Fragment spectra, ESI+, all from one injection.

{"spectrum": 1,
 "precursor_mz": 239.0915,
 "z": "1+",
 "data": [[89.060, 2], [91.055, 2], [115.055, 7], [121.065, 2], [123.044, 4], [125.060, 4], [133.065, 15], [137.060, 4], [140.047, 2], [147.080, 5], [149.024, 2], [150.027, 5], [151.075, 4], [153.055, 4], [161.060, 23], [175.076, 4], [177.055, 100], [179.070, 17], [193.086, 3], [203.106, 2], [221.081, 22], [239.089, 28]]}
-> Ion C12H15O5+, likely [M+H]+ of C12H14O5; structure open. Estimated probability 0.94. Energy setting: 27.5.

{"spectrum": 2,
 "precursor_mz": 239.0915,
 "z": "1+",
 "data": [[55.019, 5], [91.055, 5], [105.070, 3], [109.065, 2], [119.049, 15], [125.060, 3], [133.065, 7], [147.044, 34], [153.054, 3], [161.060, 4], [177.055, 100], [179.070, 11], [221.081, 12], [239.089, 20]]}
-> Main product ions: 177.055 C10H9O3+, 147.044 C9H7O2+. Ion C12H15O5+, likely [M+H]+ of C12H14O5; structure open. Estimated probability 0.94. Energy setting: 27.5.

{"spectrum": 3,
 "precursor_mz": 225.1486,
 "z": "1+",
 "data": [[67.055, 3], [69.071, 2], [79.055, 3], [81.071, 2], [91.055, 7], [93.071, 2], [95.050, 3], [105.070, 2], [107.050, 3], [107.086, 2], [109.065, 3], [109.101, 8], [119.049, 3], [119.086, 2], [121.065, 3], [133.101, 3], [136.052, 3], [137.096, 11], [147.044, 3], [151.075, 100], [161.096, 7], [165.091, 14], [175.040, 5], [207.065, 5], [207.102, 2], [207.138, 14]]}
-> Ion formula C13H21O3+; adduct and structure open. Estimated probability 1.00. Energy setting: 27.5.

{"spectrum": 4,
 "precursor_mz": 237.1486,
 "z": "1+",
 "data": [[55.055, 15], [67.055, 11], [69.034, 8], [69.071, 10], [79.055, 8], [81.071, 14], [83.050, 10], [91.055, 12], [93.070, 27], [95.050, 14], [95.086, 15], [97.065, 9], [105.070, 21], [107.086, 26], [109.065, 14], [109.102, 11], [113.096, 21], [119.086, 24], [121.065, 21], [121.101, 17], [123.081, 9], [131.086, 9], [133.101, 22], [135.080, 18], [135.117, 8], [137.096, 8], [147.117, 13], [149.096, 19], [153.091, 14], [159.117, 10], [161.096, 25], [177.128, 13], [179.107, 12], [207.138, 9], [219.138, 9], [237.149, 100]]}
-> Ion formula C14H21O3+; adduct and structure open. Estimated probability 1.00. Energy setting: 27.5.

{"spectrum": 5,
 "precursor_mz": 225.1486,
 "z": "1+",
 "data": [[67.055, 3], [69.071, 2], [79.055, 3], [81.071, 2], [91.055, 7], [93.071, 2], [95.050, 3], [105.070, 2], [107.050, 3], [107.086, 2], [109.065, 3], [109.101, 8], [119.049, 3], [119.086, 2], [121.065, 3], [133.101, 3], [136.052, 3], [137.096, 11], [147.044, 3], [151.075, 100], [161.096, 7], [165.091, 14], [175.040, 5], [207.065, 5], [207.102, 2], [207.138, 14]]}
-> Fragment formulas: 207.138 C13H19O2+, 165.091 C10H13O2+, 161.096 C11H13O+, 151.075 C9H11O2+, 137.096 C9H13O+, 109.101 C8H13+. Ion formula C13H21O3+; adduct and structure open. Estimated probability 1.00. Energy setting: 27.5.

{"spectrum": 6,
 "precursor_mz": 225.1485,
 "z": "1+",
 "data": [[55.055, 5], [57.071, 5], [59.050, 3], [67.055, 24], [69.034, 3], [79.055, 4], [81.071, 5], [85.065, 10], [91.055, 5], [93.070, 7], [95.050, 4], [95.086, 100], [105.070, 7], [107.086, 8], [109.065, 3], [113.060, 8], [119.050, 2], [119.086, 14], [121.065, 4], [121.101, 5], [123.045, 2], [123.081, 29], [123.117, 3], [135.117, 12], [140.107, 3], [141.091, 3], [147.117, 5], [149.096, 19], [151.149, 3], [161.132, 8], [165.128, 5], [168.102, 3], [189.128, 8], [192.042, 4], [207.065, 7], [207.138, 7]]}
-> Fragment formulas: 149.096 C10H13O+, 123.081 C8H11O+, 95.086 C7H11+, 67.055 C5H7+. Ion C13H21O3+, likely [M+H]+ of C13H20O3; structure open. Estimated probability 0.86. Energy setting: 27.5.

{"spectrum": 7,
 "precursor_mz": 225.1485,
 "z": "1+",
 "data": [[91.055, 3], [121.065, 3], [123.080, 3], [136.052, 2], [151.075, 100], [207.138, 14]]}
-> Assigned ions: 207.138 C13H19O2+, 151.075 C9H11O2+. Ion formula C13H21O3+; adduct and structure open. Estimated probability 1.00. Energy setting: 27.5.

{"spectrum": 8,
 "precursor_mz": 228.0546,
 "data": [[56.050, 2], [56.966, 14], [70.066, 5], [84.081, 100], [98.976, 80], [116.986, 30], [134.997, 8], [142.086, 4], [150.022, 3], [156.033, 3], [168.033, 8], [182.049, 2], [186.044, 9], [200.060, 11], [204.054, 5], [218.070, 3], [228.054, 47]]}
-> No annotation. Energy setting: 27.5.

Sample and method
Source given for the study: Ardisia japonica
Instrument: Q Exactive
Title: Reference metabolome of Ardisia japonica, several tissues, redundant spectra removed
